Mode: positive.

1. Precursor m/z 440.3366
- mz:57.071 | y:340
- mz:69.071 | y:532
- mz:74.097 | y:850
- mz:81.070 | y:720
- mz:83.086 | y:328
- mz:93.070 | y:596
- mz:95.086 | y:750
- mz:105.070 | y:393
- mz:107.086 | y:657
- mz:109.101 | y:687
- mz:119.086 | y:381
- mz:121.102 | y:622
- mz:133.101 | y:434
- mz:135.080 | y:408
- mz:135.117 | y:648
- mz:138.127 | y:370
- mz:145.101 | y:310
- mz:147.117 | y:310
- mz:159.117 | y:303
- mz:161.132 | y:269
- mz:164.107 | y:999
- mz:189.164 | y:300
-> The ion is C25H46NO5+. tR 501 s.
Peaks:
  189.164: C14H21+
  164.107: C10H14NO+
  161.132: C12H17+
  135.080: C9H11O+
  119.086: C9H11+
  109.101: C8H13+
  107.086: C8H11+
  105.070: C8H9+
  95.086: C7H11+
  93.070: C7H9+
  83.086: C6H11+
  81.070: C6H9+
  69.071: C5H9+
  57.071: C4H9+

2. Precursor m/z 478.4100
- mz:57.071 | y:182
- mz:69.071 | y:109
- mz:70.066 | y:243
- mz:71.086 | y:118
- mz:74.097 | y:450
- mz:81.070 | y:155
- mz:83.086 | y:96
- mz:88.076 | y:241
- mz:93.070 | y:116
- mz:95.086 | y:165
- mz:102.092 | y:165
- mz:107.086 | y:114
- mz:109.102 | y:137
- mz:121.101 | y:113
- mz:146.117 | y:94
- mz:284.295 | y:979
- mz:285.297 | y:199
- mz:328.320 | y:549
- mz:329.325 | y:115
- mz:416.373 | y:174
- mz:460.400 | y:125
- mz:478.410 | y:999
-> Formula C26H55NO6 ([M+H]+), rings plus double bonds: 0. No structure assigned. tR 501 s.
Peaks:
  478.410: C26H56NO6+ (precursor)
  460.400: C26H54NO5+ (loss of H2O)
  416.373: C24H50NO4+ (loss of C2H6O2)
  328.320: C20H42NO2+
  284.295: C18H38NO+
  146.117: C7H16NO2+
  109.102: C8H13+
  107.086: C8H11+
  102.092: C5H12NO+
  95.086: C7H11+
  93.070: C7H9+
  88.076: C4H10NO+
  83.086: C6H11+
  81.070: C6H9+
  74.097: C4H12N+
  71.086: C5H11+
  70.066: C4H8N+
  69.071: C5H9+
  57.071: C4H9+

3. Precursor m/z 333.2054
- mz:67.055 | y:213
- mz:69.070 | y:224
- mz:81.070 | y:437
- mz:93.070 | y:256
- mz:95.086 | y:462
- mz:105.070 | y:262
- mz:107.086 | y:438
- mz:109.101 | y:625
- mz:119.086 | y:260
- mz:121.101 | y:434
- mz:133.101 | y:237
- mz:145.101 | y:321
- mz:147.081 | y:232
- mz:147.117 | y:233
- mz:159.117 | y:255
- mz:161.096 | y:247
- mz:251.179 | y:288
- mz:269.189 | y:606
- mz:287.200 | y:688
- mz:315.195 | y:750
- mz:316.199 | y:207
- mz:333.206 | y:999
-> Likely formula C20H28O4 ([M+H]+, ion C20H29O4+). tR 502 s.
Peaks:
  333.206: C20H29O4+ (precursor)
  315.195: C20H27O3+ (loss of H2O)
  287.200: C19H27O2+ (loss of CH2O2)
  251.179: C19H23+ (loss of CH6O4)
  161.096: C11H13O+
  147.081: C10H11O+
  119.086: C9H11+
  109.101: C8H13+
  107.086: C8H11+
  105.070: C8H9+
  95.086: C7H11+
  93.070: C7H9+
  81.070: C6H9+
  69.070: C5H9+
  67.055: C5H7+

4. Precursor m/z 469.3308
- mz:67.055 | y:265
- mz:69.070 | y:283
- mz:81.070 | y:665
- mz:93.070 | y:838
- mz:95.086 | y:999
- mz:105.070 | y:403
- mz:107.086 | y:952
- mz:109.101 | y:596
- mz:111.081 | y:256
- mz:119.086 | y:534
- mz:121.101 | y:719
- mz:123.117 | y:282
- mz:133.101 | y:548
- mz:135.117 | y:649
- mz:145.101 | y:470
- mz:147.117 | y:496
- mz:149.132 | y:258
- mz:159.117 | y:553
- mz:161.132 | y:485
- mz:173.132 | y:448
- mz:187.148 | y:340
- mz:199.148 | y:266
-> The ion is C30H45O4+. Likely class: Prenol lipids. tR 502 s.
Peaks:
  199.148: C15H19+
  187.148: C14H19+
  173.132: C13H17+
  161.132: C12H17+
  149.132: C11H17+
  119.086: C9H11+
  111.081: C7H11O+
  109.101: C8H13+
  107.086: C8H11+
  105.070: C8H9+
  95.086: C7H11+
  93.070: C7H9+
  81.070: C6H9+
  69.070: C5H9+
  67.055: C5H7+

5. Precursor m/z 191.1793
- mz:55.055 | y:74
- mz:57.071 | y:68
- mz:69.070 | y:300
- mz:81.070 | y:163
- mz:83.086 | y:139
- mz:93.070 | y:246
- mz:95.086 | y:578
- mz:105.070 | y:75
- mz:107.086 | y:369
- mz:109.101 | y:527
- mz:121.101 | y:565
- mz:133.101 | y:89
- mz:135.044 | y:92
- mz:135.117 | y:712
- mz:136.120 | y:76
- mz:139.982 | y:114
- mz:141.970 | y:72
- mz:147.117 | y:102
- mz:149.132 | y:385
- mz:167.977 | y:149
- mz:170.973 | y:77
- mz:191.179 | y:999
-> The ion is C14H23+. tR 502 s.
Peaks:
  191.179: C14H23+ (precursor)
  149.132: C11H17+ (loss of C3H6)
  109.101: C8H13+ (loss of C6H10)
  107.086: C8H11+ (loss of C6H12)
  105.070: C8H9+ (loss of C6H14)
  95.086: C7H11+ (loss of C7H12)
  93.070: C7H9+ (loss of C7H14)
  83.086: C6H11+
  81.070: C6H9+
  69.070: C5H9+
  57.071: C4H9+
  55.055: C4H7+

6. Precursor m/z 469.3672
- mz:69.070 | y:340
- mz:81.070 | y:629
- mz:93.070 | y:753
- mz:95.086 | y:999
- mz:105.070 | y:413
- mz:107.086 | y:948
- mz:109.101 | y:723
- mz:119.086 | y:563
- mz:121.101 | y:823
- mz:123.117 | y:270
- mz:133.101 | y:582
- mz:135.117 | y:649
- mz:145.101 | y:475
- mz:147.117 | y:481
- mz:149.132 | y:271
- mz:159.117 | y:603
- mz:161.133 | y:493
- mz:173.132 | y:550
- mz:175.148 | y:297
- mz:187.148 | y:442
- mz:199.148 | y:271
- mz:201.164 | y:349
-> The ion is C31H49O3+. tR 504 s.
Peaks:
  201.164: C15H21+
  199.148: C15H19+
  187.148: C14H19+
  175.148: C13H19+
  173.132: C13H17+
  161.133: C12H17+
  149.132: C11H17+
  119.086: C9H11+
  109.101: C8H13+
  107.086: C8H11+
  105.070: C8H9+
  95.086: C7H11+
  93.070: C7H9+
  81.070: C6H9+
  69.070: C5H9+

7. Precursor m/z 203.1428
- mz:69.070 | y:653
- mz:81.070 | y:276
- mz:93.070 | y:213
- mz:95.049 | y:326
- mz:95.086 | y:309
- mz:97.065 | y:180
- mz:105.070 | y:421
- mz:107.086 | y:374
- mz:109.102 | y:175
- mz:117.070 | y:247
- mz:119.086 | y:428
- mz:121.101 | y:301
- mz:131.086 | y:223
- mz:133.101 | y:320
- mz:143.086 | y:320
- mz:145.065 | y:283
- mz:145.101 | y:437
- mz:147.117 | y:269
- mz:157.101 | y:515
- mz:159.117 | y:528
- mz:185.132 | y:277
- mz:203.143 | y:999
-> The ion is C14H19O+. tR 505 s.
Peaks:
  203.143: C14H19O+ (precursor)
  185.132: C14H17+ (loss of H2O)
  157.101: C12H13+ (loss of C2H6O)
  145.065: C10H9O+ (loss of C4H10)
  143.086: C11H11+ (loss of C3H8O)
  119.086: C9H11+ (loss of C5H8O)
  117.070: C9H9+ (loss of C5H10O)
  109.102: C8H13+ (loss of C6H6O)
  107.086: C8H11+ (loss of C6H8O)
  105.070: C8H9+ (loss of C6H10O)
  97.065: C6H9O+
  95.086: C7H11+
  95.049: C6H7O+
  93.070: C7H9+
  81.070: C6H9+
  69.070: C5H9+

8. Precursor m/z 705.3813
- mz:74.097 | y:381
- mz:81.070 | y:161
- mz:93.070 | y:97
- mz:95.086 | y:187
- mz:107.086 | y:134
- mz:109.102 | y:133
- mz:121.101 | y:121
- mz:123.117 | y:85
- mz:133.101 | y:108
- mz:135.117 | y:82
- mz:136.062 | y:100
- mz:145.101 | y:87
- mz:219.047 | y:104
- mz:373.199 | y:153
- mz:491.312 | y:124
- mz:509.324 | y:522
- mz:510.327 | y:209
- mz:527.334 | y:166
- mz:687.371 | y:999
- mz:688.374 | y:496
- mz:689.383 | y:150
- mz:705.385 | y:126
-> Likely formula C36H58O12 ([M+Na]+, ion C36H58NaO12+). tR 506 s.
Peaks:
  705.385: C36H58NaO12+ (precursor)
  687.371: C36H56NaO11+ (loss of H2O)
  527.334: C30H48NaO6+
  509.324: C30H46NaO5+
  491.312: C30H44NaO4+
  373.199: C20H30NaO5+
  219.047: C6H12NaO7+
  109.102: C8H13+
  107.086: C8H11+
  95.086: C7H11+
  93.070: C7H9+
  81.070: C6H9+

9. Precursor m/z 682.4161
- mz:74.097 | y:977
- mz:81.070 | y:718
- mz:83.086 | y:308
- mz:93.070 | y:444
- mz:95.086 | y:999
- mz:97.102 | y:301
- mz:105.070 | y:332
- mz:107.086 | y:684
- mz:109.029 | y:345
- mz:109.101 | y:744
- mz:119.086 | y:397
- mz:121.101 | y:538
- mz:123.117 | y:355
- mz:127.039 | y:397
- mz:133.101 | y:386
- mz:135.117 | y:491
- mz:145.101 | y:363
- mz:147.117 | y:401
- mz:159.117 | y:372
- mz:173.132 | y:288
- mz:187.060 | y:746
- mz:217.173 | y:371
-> The ion is C36H60NO11+. tR 507 s.
Peaks:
  187.060: C8H11O5+
  173.132: C13H17+
  127.039: C6H7O3+
  119.086: C9H11+
  109.101: C8H13+
  109.029: C6H5O2+
  107.086: C8H11+
  105.070: C8H9+
  97.102: C7H13+
  95.086: C7H11+
  93.070: C7H9+
  83.086: C6H11+
  81.070: C6H9+

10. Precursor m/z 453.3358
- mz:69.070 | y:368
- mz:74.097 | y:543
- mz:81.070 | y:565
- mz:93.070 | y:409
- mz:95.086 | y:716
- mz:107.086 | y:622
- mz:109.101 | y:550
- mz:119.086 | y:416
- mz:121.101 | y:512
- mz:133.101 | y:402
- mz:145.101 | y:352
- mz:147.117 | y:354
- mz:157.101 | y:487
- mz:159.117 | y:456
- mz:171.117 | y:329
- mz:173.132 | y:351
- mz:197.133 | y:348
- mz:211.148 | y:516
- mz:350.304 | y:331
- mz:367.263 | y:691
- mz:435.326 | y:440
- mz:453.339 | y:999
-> The ion is C30H45O3+. tR 507 s.
Peaks:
  453.339: C30H45O3+ (precursor)
  435.326: C30H43O2+ (loss of H2O)
  367.263: C25H35O2+ (loss of C5H10O)
  211.148: C16H19+
  197.133: C15H17+
  173.132: C13H17+
  171.117: C13H15+
  157.101: C12H13+
  119.086: C9H11+
  109.101: C8H13+
  107.086: C8H11+
  95.086: C7H11+
  93.070: C7H9+
  81.070: C6H9+
  69.070: C5H9+

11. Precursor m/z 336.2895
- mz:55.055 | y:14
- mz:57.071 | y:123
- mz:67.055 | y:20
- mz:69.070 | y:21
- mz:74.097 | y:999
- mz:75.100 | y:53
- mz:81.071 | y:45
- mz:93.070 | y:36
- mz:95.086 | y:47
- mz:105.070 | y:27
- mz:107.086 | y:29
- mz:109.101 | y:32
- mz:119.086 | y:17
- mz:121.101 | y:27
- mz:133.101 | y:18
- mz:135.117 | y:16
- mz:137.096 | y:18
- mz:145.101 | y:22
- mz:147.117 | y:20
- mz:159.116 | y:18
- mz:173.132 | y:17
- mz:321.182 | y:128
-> The ion is C21H38NO2+. tR 510 s.
Peaks:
  95.086: C7H11+
  81.071: C6H9+
  57.071: C4H9+

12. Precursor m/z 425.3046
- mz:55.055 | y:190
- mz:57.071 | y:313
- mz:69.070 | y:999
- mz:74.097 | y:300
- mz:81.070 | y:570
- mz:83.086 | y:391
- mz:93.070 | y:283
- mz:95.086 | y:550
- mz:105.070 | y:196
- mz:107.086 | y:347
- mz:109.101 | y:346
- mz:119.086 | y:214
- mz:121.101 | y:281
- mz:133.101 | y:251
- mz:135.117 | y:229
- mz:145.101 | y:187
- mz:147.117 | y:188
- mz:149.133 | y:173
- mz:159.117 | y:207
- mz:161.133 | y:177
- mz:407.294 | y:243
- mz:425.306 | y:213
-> The ion is C28H41O3+. tR 513 s.
Peaks:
  425.306: C28H41O3+ (precursor)
  407.294: C28H39O2+ (loss of H2O)
  161.133: C12H17+
  149.133: C11H17+
  119.086: C9H11+
  109.101: C8H13+
  107.086: C8H11+
  105.070: C8H9+
  95.086: C7H11+
  93.070: C7H9+
  83.086: C6H11+
  81.070: C6H9+
  69.070: C5H9+
  57.071: C4H9+
  55.055: C4H7+

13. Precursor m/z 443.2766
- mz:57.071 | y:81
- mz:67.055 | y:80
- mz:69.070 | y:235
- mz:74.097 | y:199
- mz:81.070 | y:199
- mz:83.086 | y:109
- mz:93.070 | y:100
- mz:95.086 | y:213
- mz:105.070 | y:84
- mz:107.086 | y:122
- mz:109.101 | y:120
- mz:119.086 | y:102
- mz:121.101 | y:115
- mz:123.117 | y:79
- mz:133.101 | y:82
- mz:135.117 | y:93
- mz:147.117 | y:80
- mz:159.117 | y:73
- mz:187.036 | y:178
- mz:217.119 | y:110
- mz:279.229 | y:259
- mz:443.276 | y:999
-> Likely formula C25H40O5 ([M+Na]+, ion C25H40NaO5+). tR 514 s.
Peaks:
  443.276: C25H40NaO5+ (precursor)
  279.229: C16H32NaO2+
  187.036: C9H8NaO3+
  119.086: C9H11+
  109.101: C8H13+
  107.086: C8H11+
  105.070: C8H9+
  95.086: C7H11+
  93.070: C7H9+
  83.086: C6H11+
  81.070: C6H9+
  69.070: C5H9+
  67.055: C5H7+
  57.071: C4H9+

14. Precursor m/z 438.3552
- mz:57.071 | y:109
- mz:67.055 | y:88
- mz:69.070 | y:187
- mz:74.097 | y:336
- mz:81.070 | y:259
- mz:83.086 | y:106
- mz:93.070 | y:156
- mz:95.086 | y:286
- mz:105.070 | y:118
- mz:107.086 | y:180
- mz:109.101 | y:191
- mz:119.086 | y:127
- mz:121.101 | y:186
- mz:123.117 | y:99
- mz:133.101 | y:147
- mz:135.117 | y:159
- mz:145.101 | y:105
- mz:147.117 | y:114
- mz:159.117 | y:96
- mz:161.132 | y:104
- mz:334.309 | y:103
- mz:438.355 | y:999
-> The ion is C24H49NNaO4+. Another ion of the same compound would help confirm this. tR 515 s.
Peaks:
  438.355: C24H49NNaO4+ (precursor)
  161.132: C12H17+
  119.086: C9H11+
  109.101: C8H13+
  107.086: C8H11+
  105.070: C8H9+
  95.086: C7H11+
  93.070: C7H9+
  83.086: C6H11+
  81.070: C6H9+
  74.097: C4H12N+
  69.070: C5H9+
  67.055: C5H7+
  57.071: C4H9+

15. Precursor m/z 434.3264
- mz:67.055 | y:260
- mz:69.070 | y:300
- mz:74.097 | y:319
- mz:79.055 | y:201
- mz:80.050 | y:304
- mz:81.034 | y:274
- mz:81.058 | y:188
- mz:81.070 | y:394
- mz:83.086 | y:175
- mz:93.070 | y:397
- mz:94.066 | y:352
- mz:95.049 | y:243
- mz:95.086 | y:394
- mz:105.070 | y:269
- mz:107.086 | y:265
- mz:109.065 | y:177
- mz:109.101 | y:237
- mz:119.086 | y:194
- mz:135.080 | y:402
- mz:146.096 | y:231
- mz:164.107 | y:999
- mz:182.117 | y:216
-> The ion is C26H44NO4+. tR 518 s.
Peaks:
  182.117: C10H16NO2+
  164.107: C10H14NO+
  146.096: C10H12N+
  135.080: C9H11O+
  119.086: C9H11+
  109.101: C8H13+
  109.065: C7H9O+
  107.086: C8H11+
  105.070: C8H9+
  95.086: C7H11+
  95.049: C6H7O+
  94.066: C6H8N+
  93.070: C7H9+
  83.086: C6H11+
  81.070: C6H9+
  81.034: C5H5O+
  80.050: C5H6N+
  79.055: C6H7+
  74.097: C4H12N+
  69.070: C5H9+
  67.055: C5H7+

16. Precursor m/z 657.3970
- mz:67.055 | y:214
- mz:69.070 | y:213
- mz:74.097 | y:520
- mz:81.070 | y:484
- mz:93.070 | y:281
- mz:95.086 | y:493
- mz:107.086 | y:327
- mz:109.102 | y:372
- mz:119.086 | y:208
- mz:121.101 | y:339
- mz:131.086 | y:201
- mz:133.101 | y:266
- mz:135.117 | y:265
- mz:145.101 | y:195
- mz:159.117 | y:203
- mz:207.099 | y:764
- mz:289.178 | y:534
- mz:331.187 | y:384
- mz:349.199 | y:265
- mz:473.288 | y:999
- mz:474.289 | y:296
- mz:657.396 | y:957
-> Likely formula C36H58O9 ([M+Na]+, ion C36H58NaO9+). tR 519 s.
Peaks:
  657.396: C36H58NaO9+ (precursor)
  473.288: C26H42NaO6+
  349.199: C18H30NaO5+
  331.187: C18H28NaO4+
  289.178: C16H26NaO3+
  207.099: C10H16NaO3+
  119.086: C9H11+
  109.102: C8H13+
  107.086: C8H11+
  95.086: C7H11+
  93.070: C7H9+
  81.070: C6H9+
  69.070: C5H9+
  67.055: C5H7+

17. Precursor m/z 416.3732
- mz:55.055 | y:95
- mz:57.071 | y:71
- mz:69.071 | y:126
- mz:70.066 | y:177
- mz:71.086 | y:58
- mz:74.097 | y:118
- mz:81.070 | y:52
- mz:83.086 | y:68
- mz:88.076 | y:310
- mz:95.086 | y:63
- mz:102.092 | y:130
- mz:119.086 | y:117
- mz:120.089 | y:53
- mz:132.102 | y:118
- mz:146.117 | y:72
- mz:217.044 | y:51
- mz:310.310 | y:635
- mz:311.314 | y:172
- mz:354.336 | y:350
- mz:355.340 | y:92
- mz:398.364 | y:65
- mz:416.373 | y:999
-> The ion is C24H50NO4+. tR 520 s.
Peaks:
  416.373: C24H50NO4+ (precursor)
  398.364: C24H48NO3+ (loss of H2O)
  354.336: C22H44NO2+ (loss of C2H6O2)
  310.310: C20H40NO+
  146.117: C7H16NO2+
  132.102: C6H14NO2+
  119.086: C9H11+
  102.092: C5H12NO+
  95.086: C7H11+
  88.076: C4H10NO+
  83.086: C6H11+
  81.070: C6H9+
  74.097: C4H12N+
  71.086: C5H11+
  70.066: C4H8N+
  69.071: C5H9+
  57.071: C4H9+
  55.055: C4H7+

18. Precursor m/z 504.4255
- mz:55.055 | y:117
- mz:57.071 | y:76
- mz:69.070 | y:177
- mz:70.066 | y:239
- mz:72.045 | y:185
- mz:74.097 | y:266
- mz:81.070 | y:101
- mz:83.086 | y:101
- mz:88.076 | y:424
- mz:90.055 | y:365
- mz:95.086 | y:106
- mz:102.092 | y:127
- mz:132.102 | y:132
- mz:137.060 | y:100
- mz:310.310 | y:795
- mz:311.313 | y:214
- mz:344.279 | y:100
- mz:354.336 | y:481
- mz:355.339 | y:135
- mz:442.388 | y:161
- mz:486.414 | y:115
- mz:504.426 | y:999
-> Ion formula probably C28H58NO6+. tR 521 s.
Peaks:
  504.426: C28H58NO6+ (precursor)
  486.414: C28H56NO5+ (loss of H2O)
  442.388: C26H52NO4+ (loss of C2H6O2)
  354.336: C22H44NO2+
  344.279: C19H38NO4+
  310.310: C20H40NO+
  137.060: C8H9O2+
  132.102: C6H14NO2+
  102.092: C5H12NO+
  95.086: C7H11+
  90.055: C3H8NO2+
  88.076: C4H10NO+
  83.086: C6H11+
  81.070: C6H9+
  74.097: C4H12N+
  72.045: C3H6NO+
  70.066: C4H8N+
  69.070: C5H9+
  57.071: C4H9+
  55.055: C4H7+

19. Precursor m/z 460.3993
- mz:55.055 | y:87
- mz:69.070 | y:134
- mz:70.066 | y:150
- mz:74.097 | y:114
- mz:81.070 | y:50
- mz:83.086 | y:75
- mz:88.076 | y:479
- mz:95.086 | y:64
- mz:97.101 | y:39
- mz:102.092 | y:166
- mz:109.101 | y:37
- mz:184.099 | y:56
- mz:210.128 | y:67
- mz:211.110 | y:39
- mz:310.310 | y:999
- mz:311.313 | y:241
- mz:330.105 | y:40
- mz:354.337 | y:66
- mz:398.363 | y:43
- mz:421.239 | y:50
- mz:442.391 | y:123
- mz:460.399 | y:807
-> Formula C26H53NO5 ([M+H]+), rings plus double bonds: 1. No structure assigned. tR 522 s.
Peaks:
  460.399: C26H54NO5+ (precursor)
  442.391: C26H52NO4+ (loss of H2O)
  398.363: C24H48NO3+ (loss of C2H6O2)
  354.337: C22H44NO2+
  310.310: C20H40NO+
  102.092: C5H12NO+
  95.086: C7H11+
  88.076: C4H10NO+
  83.086: C6H11+
  81.070: C6H9+
  74.097: C4H12N+
  70.066: C4H8N+
  69.070: C5H9+
  55.055: C4H7+

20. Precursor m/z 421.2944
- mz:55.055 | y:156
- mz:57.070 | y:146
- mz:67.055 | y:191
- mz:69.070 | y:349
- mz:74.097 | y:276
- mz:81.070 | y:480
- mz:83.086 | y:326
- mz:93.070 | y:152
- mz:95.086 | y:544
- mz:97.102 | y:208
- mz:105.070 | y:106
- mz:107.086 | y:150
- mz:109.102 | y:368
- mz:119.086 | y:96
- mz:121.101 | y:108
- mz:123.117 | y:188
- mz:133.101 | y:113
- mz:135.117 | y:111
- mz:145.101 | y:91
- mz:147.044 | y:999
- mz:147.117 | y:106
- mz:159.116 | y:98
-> Likely formula C25H40O5 ([M+H]+, ion C25H41O5+). tR 523 s.
Peaks:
  147.044: C9H7O2+
  119.086: C9H11+
  109.102: C8H13+
  107.086: C8H11+
  105.070: C8H9+
  97.102: C7H13+
  95.086: C7H11+
  93.070: C7H9+
  83.086: C6H11+
  81.070: C6H9+
  69.070: C5H9+
  67.055: C5H7+
  57.070: C4H9+
  55.055: C4H7+

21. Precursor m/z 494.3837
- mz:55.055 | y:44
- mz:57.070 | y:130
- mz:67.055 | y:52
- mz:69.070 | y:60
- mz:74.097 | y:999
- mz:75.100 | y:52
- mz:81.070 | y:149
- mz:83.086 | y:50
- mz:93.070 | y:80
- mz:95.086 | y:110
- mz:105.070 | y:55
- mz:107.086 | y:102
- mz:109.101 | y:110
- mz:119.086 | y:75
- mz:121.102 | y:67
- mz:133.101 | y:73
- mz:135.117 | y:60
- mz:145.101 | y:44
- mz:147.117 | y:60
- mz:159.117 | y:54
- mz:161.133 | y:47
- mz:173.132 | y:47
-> The ion is C29H52NO5+. tR 523 s.
Peaks:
  173.132: C13H17+
  161.133: C12H17+
  119.086: C9H11+
  109.101: C8H13+
  107.086: C8H11+
  105.070: C8H9+
  95.086: C7H11+
  93.070: C7H9+
  83.086: C6H11+
  81.070: C6H9+
  69.070: C5H9+
  67.055: C5H7+
  57.070: C4H9+
  55.055: C4H7+

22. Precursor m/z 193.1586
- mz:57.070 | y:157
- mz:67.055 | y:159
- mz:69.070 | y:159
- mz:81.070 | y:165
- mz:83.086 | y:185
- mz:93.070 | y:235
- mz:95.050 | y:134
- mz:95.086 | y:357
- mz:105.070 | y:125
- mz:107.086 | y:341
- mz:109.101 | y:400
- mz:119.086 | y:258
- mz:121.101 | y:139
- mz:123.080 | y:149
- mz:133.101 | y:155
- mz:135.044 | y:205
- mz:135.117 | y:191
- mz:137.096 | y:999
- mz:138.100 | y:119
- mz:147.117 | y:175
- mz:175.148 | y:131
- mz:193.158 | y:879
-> Likely formula C13H20O ([M+H]+, ion C13H21O+). tR 525 s.
Peaks:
  193.158: C13H21O+ (precursor)
  175.148: C13H19+ (loss of H2O)
  137.096: C9H13O+ (loss of C4H8)
  123.080: C8H11O+ (loss of C5H10)
  119.086: C9H11+ (loss of C4H10O)
  109.101: C8H13+ (loss of C5H8O)
  107.086: C8H11+ (loss of C5H10O)
  105.070: C8H9+ (loss of C5H12O)
  95.086: C7H11+ (loss of C6H10O)
  95.050: C6H7O+ (loss of C7H14)
  93.070: C7H9+
  83.086: C6H11+
  81.070: C6H9+
  69.070: C5H9+
  67.055: C5H7+
  57.070: C4H9+

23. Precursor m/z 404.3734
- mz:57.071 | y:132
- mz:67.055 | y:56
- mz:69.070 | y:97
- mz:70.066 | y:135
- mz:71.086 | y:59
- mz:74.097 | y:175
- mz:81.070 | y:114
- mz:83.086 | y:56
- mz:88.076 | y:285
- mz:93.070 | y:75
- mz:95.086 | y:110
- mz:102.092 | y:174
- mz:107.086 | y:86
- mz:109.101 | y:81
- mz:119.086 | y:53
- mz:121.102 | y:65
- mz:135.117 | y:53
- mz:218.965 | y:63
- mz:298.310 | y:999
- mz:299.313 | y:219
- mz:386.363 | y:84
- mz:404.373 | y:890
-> Ion formula probably C23H50NO4+. tR 526 s.
Peaks:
  404.373: C23H50NO4+ (precursor)
  386.363: C23H48NO3+ (loss of H2O)
  298.310: C19H40NO+
  119.086: C9H11+
  109.101: C8H13+
  107.086: C8H11+
  102.092: C5H12NO+
  95.086: C7H11+
  93.070: C7H9+
  88.076: C4H10NO+
  83.086: C6H11+
  81.070: C6H9+
  74.097: C4H12N+
  71.086: C5H11+
  70.066: C4H8N+
  69.070: C5H9+
  67.055: C5H7+
  57.071: C4H9+

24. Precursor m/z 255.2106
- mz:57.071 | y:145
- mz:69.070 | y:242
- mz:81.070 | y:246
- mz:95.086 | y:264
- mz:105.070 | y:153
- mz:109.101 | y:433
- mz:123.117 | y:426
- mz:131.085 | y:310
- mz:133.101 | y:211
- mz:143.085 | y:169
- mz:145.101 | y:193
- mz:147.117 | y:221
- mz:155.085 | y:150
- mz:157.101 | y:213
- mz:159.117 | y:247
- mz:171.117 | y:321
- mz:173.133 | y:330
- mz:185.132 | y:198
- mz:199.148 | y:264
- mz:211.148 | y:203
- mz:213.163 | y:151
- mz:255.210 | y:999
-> The ion is C19H27+. tR 526 s.
Peaks:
  255.210: C19H27+ (precursor)
  213.163: C16H21+ (loss of C3H6)
  211.148: C16H19+ (loss of C3H8)
  199.148: C15H19+ (loss of C4H8)
  185.132: C14H17+ (loss of C5H10)
  173.133: C13H17+ (loss of C6H10)
  171.117: C13H15+ (loss of C6H12)
  157.101: C12H13+ (loss of C7H14)
  155.085: C12H11+
  143.085: C11H11+
  109.101: C8H13+
  105.070: C8H9+
  95.086: C7H11+
  81.070: C6H9+
  69.070: C5H9+
  57.071: C4H9+

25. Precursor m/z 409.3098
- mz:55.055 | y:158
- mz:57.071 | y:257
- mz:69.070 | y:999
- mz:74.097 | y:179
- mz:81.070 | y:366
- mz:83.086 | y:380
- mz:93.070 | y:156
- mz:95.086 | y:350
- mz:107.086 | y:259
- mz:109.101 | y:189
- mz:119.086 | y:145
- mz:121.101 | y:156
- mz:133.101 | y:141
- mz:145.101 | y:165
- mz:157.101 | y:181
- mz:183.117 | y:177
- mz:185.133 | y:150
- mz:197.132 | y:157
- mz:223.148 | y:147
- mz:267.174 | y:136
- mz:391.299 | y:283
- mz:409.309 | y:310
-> The ion is C28H41O2+. tR 527 s.
Peaks:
  409.309: C28H41O2+ (precursor)
  391.299: C28H39O+ (loss of H2O)
  267.174: C19H23O+
  223.148: C17H19+
  197.132: C15H17+
  185.133: C14H17+
  183.117: C14H15+
  157.101: C12H13+
  119.086: C9H11+
  109.101: C8H13+
  107.086: C8H11+
  95.086: C7H11+
  93.070: C7H9+
  83.086: C6H11+
  81.070: C6H9+
  69.070: C5H9+
  57.071: C4H9+
  55.055: C4H7+

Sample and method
Source given for the study: environmental samples
MS platform: Q Exactive HF
Preparation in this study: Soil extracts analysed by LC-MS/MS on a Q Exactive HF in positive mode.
Setting: forest
Material: forest soil
Method: positive mode LC-MS/MS, Q Exactive HF
Data set: Tuebingen Forest Soil Meta-Metabolome
Keywords: Soil, Meta-Metabolome
